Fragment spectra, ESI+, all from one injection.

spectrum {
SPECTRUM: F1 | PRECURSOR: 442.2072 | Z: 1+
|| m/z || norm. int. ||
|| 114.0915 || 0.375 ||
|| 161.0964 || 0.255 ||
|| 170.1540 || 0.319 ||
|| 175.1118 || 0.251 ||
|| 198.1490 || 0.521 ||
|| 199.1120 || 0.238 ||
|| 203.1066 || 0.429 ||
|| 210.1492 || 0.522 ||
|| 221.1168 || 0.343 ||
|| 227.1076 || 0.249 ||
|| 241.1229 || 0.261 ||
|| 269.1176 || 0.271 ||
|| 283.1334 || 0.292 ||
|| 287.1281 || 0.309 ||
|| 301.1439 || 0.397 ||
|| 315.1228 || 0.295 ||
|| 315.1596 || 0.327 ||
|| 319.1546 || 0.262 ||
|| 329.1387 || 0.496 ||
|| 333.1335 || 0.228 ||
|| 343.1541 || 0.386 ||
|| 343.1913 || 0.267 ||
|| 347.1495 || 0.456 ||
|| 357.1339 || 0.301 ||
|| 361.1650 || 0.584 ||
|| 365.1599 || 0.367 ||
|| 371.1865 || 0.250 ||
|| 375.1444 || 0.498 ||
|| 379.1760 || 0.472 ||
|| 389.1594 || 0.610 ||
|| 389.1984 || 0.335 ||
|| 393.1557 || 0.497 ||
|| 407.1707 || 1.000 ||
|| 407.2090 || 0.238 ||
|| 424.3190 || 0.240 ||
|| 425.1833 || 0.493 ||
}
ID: Composition C21H32NO9+; not identified further. Confidence 1.00. Observed at 6.4 min.
Assigned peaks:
161.0964: C11H13O+
170.1540: C10H20NO+
175.1118: C12H15O+
198.1490: C11H20NO2+
199.1120: C14H15O+
203.1066: C13H15O2+
210.1492: C12H20NO2+
221.1168: C13H17O3+
227.1076: C15H15O2+
241.1229: C16H17O2+
283.1334: C18H19O3+
301.1439: C18H21O4+
315.1228: C18H19O5+
315.1596: C19H23O4+
319.1546: C18H23O5+
329.1387: C19H21O5+
333.1335: C18H21O6+
343.1541: C20H23O5+ loss of CH9NO4
347.1495: C19H23O6+ loss of C2H9NO3
357.1339: C20H21O6+ loss of CH11NO3
361.1650: C20H25O6+ loss of CH7NO3
365.1599: C19H25O7+ loss of C2H7NO2
375.1444: C20H23O7+ loss of CH9NO2
379.1760: C20H27O7+ loss of CH5NO2
389.1594: C21H25O7+ loss of 2 H2O + NH3
393.1557: C20H25O8+ loss of CH7NO
407.1707: C21H27O8+ loss of H2O + NH3

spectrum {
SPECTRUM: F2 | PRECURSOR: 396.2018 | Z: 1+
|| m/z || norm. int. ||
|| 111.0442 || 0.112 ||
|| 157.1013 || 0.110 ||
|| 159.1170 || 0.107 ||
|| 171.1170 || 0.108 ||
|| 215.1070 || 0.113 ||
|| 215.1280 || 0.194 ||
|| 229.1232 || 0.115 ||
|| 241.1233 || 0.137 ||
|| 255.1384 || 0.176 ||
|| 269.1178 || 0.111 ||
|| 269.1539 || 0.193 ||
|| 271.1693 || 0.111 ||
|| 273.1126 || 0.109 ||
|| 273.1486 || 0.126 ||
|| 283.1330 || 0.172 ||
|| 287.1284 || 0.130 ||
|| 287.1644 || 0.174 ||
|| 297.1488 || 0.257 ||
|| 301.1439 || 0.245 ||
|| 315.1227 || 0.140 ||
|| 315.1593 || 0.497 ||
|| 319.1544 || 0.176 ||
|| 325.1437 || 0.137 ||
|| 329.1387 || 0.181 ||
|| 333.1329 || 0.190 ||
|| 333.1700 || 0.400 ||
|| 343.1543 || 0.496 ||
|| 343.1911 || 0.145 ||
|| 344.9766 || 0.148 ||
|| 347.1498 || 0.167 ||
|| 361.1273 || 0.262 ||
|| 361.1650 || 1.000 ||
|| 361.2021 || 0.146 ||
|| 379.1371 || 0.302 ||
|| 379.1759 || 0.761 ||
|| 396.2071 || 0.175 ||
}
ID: Likely formula C20H26O7 ([M+NH4]+, ion C20H30NO7+). Confidence 0.98. Observed at 6.4 min.
Assigned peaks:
111.0442: C6H7O2+
157.1013: C12H13+
159.1170: C12H15+
171.1170: C13H15+
215.1070: C14H15O2+
215.1280: C11H19O4+
229.1232: C15H17O2+
255.1384: C17H19O2+
269.1178: C17H17O3+
269.1539: C18H21O2+
271.1693: C18H23O2+
273.1486: C17H21O3+
283.1330: C18H19O3+
287.1284: C17H19O4+
287.1644: C18H23O3+
297.1488: C19H21O3+ loss of CH9NO4
301.1439: C18H21O4+ loss of C2H9NO3
315.1227: C18H19O5+ loss of C2H11NO2
315.1593: C19H23O4+ loss of CH7NO3
319.1544: C18H23O5+ loss of C2H7NO2
325.1437: C20H21O4+ loss of H9NO3
329.1387: C19H21O5+ loss of CH9NO2
333.1329: C18H21O6+ loss of C2H9NO
333.1700: C19H25O5+ loss of CH5NO2
343.1543: C20H23O5+ loss of 2 H2O + NH3
347.1498: C19H23O6+ loss of CH7NO
361.1650: C20H25O6+ loss of H2O + NH3
379.1759: C20H27O7+ loss of NH3

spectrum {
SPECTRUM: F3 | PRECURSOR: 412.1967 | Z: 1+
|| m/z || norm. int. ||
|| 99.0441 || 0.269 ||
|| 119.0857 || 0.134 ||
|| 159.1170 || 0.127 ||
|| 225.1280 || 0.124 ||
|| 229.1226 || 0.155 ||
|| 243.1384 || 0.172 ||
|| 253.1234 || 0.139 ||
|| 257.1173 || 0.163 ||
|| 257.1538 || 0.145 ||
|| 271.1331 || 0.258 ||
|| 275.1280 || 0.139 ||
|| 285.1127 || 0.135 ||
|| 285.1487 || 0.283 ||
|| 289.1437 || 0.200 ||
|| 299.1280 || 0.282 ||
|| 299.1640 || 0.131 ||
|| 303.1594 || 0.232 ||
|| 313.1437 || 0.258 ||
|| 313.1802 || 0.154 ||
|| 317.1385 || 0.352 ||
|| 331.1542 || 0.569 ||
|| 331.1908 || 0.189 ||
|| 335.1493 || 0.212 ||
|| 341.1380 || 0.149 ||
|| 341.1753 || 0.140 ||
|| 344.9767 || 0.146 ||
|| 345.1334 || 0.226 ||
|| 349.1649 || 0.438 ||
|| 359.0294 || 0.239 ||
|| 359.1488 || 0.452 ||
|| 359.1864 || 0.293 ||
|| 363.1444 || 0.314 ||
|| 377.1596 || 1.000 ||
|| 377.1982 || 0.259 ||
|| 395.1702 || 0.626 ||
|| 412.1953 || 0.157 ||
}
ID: Likely formula C20H26O8 ([M+NH4]+, ion C20H30NO8+). Confidence 0.96. Observed at 6.5 min.
Assigned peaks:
99.0441: C5H7O2+
119.0857: C9H11+
159.1170: C12H15+
225.1280: C16H17O+
229.1226: C15H17O2+
243.1384: C16H19O2+
253.1234: C17H17O2+
257.1538: C17H21O2+
271.1331: C17H19O3+
275.1280: C16H19O4+
285.1127: C17H17O4+
285.1487: C18H21O3+
289.1437: C17H21O4+
299.1280: C18H19O4+
299.1640: C19H23O3+
303.1594: C18H23O4+
313.1437: C19H21O4+ loss of CH9NO4
317.1385: C18H21O5+ loss of C2H9NO3
331.1542: C19H23O5+ loss of CH7NO3
335.1493: C18H23O6+ loss of C2H7NO2
341.1380: C20H21O5+ loss of H9NO3
345.1334: C19H21O6+ loss of CH9NO2
349.1649: C19H25O6+ loss of CH5NO2
359.1488: C20H23O6+ loss of 2 H2O + NH3
363.1444: C19H23O7+ loss of CH7NO
377.1596: C20H25O7+ loss of H2O + NH3
395.1702: C20H27O8+ loss of NH3
412.1953: C20H30NO8+ precursor

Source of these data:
Source given for the study: environmental samples
Mass spectrometer: Q Exactive
Study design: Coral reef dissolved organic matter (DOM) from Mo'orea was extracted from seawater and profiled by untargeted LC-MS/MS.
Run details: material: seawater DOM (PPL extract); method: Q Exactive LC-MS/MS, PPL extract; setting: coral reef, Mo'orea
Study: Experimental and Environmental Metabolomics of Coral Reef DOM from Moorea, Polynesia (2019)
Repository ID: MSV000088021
